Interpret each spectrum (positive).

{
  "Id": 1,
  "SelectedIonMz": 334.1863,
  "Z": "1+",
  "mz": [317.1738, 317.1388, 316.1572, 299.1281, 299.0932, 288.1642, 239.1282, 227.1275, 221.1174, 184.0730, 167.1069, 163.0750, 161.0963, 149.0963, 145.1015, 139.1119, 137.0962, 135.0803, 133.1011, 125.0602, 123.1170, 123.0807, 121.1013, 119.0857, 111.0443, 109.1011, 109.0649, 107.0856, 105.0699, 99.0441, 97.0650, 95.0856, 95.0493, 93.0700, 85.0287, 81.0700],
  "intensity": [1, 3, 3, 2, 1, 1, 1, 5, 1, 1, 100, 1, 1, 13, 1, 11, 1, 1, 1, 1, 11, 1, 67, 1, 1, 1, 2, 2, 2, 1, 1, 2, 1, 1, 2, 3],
  "ann": ["", "", "", "", "", "", "", "C12H19O4+", "", "", "C10H15O2+", "", "", "C10H13O+", "", "C9H15O+", "", "", "", "", "C9H15+", "", "C9H13+", "", "", "", "", "", "", "", "", "", "", "", "", ""]
}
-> C15H28NO7+; most likely C15H24O7 as [M+NH4]+. No structure assigned. Eluted at 6.1 min.

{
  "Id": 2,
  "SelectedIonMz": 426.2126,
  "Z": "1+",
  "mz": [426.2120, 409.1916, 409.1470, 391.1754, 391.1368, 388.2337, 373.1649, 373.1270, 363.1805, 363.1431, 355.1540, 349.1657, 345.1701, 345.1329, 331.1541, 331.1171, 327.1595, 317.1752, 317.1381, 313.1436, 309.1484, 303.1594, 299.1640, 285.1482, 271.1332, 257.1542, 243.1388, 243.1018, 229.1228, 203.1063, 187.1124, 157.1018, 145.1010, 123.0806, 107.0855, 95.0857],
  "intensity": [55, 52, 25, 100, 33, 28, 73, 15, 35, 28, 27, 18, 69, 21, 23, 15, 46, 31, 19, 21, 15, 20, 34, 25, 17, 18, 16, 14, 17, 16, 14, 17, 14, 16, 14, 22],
  "ann": ["precursor", "", "", "C21H27O7+ loss of H2O + NH3", "", "", "C21H25O6+ loss of 2 H2O + NH3", "", "C20H27O6+ loss of CH5NO2", "", "C21H23O5+ loss of H9NO3", "C19H25O6+ loss of C2H7NO2", "C20H25O5+ loss of CH7NO3", "C19H21O6+ loss of C2H11NO2", "C19H23O5+ loss of C2H9NO3", "C18H19O6+ loss of C3H13NO2", "C20H23O4+ loss of CH9NO4", "C19H25O4+", "C18H21O5+", "C19H21O4+", "C20H21O3+", "C18H23O4+", "C19H23O3+", "C18H21O3+", "", "C17H21O2+", "C16H19O2+", "", "C15H17O2+", "C13H15O2+", "C13H15O+", "C12H13+", "C11H13+", "C8H11O+", "C8H11+", "C7H11+"]
}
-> C21H32NO8+; most likely C21H28O8 as [M+NH4]+. No structure assigned. Eluted at 6.1 min.

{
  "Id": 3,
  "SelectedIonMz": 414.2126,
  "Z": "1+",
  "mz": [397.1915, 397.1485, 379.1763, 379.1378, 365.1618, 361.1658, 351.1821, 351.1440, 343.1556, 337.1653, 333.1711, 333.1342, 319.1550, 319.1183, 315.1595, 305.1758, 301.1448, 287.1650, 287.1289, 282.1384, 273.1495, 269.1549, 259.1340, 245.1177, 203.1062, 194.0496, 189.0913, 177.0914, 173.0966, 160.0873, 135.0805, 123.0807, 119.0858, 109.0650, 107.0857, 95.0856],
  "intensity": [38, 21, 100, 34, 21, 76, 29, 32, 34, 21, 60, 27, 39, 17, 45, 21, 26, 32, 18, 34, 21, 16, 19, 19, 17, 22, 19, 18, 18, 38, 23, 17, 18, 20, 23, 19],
  "ann": ["", "", "C20H27O7+ loss of H2O + NH3", "", "", "C20H25O6+ loss of 2 H2O + NH3", "", "C18H23O7+ loss of C2H9NO", "", "C18H25O6+ loss of C2H7NO2", "C19H25O5+ loss of CH7NO3", "C18H21O6+ loss of C2H11NO2", "C18H23O5+ loss of C2H9NO3", "C17H19O6+ loss of C3H13NO2", "C19H23O4+ loss of CH9NO4", "C18H25O4+", "C18H21O4+", "C18H23O3+", "C17H19O4+", "", "C17H21O3+", "C18H21O2+", "", "", "C13H15O2+", "", "C12H13O2+", "C11H13O2+", "C12H13O+", "", "C9H11O+", "C8H11O+", "C9H11+", "C7H9O+", "C8H11+", "C7H11+"]
}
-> C20H32NO8+; most likely C20H28O8 as [M+NH4]+. No structure assigned. Eluted at 6.1 min.

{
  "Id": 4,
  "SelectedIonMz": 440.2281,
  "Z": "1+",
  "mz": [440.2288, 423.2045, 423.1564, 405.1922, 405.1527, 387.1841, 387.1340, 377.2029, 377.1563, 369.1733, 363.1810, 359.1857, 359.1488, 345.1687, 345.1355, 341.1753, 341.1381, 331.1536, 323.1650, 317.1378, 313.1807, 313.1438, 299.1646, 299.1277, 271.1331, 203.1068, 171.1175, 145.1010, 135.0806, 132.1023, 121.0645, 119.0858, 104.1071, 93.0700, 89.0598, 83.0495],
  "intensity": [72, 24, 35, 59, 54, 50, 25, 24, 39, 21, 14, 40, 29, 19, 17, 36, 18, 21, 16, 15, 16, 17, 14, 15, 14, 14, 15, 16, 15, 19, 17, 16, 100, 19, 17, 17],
  "ann": ["precursor", "", "", "C22H29O7+ loss of H2O + NH3", "", "", "", "", "", "", "C20H27O6+ loss of C2H7NO2", "C21H27O5+ loss of CH7NO3", "C20H23O6+ loss of C2H11NO2", "", "", "C21H25O4+ loss of CH9NO4", "C20H21O5+ loss of C2H13NO3", "C19H23O5+", "C21H23O3+", "", "C20H25O3+", "C19H21O4+", "C19H23O3+", "", "", "C13H15O2+", "C13H15+", "C11H13+", "C9H11O+", "", "C8H9O+", "C9H11+", "", "C7H9+", "C4H9O2+", "C5H7O+"]
}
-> Ion formula C22H34NO8+; adduct and structure open. Eluted at 6.2 min.

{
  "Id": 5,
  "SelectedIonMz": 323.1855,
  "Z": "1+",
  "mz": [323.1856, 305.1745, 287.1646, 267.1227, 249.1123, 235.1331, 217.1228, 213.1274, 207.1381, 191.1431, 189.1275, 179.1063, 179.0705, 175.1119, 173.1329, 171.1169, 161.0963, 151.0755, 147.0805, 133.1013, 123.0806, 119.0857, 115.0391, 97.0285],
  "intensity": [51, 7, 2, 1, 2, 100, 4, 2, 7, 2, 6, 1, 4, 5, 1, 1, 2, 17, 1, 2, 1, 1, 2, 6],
  "ann": ["precursor", "C18H25O4+ loss of H2O", "", "", "", "C14H19O3+ loss of C4H8O2", "C14H17O2+", "", "C13H19O2+", "", "C13H17O+", "", "C10H11O3+", "C12H15O+", "", "", "", "C9H11O2+", "", "", "", "", "", "C5H5O2+"]
}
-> Ion formula C18H27O5+; adduct and structure open. Eluted at 6.2 min.

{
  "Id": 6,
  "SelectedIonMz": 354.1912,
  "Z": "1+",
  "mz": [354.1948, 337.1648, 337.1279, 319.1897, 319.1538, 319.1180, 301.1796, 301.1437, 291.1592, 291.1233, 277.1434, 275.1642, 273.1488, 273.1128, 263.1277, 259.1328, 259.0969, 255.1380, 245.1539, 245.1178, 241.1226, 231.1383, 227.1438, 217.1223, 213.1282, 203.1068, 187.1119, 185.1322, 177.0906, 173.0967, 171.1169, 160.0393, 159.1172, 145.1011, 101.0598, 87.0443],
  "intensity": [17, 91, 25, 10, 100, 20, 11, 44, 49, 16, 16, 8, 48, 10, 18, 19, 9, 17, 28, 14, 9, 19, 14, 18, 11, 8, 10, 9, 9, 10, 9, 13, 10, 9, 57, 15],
  "ann": ["precursor", "C18H25O6+ loss of NH3", "", "", "C18H23O5+ loss of H2O + NH3", "", "", "C18H21O4+ loss of 2 H2O + NH3", "C17H23O4+ loss of CH5NO2", "C16H19O5+ loss of C2H9NO", "C16H21O4+ loss of C2H7NO2", "C17H23O3+ loss of CH5NO3", "C17H21O3+ loss of CH7NO3", "C16H17O4+ loss of C2H11NO2", "C15H19O4+ loss of C3H9NO2", "C16H19O3+ loss of C2H9NO3", "C15H15O4+ loss of C3H13NO2", "C17H19O2+ loss of CH9NO4", "C16H21O2+", "C15H17O3+", "C16H17O2+", "C15H19O2+", "C16H19O+", "C14H17O2+", "C15H17O+", "C13H15O2+", "C13H15O+", "C14H17+", "C11H13O2+", "C12H13O+", "C13H15+", "C9H6NO2+", "C12H15+", "C11H13+", "C5H9O2+", "C4H7O2+"]
}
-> C18H28NO6+; most likely C18H24O6 as [M+NH4]+. No structure assigned. Eluted at 6.2 min.

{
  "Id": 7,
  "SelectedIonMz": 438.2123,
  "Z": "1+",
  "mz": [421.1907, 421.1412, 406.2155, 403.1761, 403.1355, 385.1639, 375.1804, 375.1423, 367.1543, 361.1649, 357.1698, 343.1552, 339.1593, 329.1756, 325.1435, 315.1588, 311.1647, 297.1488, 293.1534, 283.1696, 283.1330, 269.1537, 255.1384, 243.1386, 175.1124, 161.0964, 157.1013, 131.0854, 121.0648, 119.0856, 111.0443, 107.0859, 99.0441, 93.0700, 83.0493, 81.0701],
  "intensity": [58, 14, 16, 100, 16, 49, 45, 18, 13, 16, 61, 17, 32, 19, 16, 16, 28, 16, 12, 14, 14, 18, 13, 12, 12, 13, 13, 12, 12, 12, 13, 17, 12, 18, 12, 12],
  "ann": ["", "", "", "C22H27O7+ loss of H2O + NH3", "", "C22H25O6+ loss of 2 H2O + NH3", "C21H27O6+ loss of CH5NO2", "", "C22H23O5+ loss of H9NO3", "C20H25O6+ loss of C2H7NO2", "C21H25O5+ loss of CH7NO3", "C20H23O5+ loss of C2H9NO3", "C21H23O4+ loss of CH9NO4", "C20H25O4+", "C20H21O4+", "C19H23O4+", "C20H23O3+", "C19H21O3+", "C20H21O2+", "C19H23O2+", "", "C18H21O2+", "C17H19O2+", "C16H19O2+", "C12H15O+", "C11H13O+", "C12H13+", "C10H11+", "C8H9O+", "C9H11+", "C6H7O2+", "C8H11+", "C5H7O2+", "C7H9+", "C5H7O+", "C6H9+"]
}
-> C22H32NO8+; most likely C22H28O8 as [M+NH4]+. No structure assigned. Eluted at 6.2 min.

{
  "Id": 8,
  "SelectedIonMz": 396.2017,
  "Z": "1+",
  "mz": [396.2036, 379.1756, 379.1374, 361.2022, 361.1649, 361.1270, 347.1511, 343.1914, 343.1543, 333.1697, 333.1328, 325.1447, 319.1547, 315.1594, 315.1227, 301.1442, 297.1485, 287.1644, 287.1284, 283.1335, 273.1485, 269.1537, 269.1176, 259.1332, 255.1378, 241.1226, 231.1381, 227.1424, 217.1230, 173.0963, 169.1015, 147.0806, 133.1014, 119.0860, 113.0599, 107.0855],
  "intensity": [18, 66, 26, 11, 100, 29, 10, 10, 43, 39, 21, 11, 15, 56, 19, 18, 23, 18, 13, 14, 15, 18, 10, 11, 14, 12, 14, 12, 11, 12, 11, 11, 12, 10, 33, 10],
  "ann": ["precursor", "C20H27O7+ loss of NH3", "", "", "C20H25O6+ loss of H2O + NH3", "", "", "", "C20H23O5+ loss of 2 H2O + NH3", "C19H25O5+ loss of CH5NO2", "C18H21O6+ loss of C2H9NO", "C20H21O4+ loss of H9NO3", "C18H23O5+ loss of C2H7NO2", "C19H23O4+ loss of CH7NO3", "C18H19O5+ loss of C2H11NO2", "C18H21O4+ loss of C2H9NO3", "C19H21O3+ loss of CH9NO4", "C18H23O3+", "C17H19O4+", "C18H19O3+", "C17H21O3+", "C18H21O2+", "C17H17O3+", "C16H19O3+", "C17H19O2+", "", "C15H19O2+", "C16H19O+", "C14H17O2+", "C12H13O+", "C13H13+", "C10H11O+", "C10H13+", "C9H11+", "C6H9O2+", "C8H11+"]
}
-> C20H30NO7+; most likely C20H26O7 as [M+NH4]+. No structure assigned. Eluted at 6.2 min.

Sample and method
Source given for the study: Ocean Environmental Samples
Mass spectrometer: Q Exactive
Method: Q Exactive
Dataset: 220420 EcoHABMBARI0421 EnvMetabOrbi
Repository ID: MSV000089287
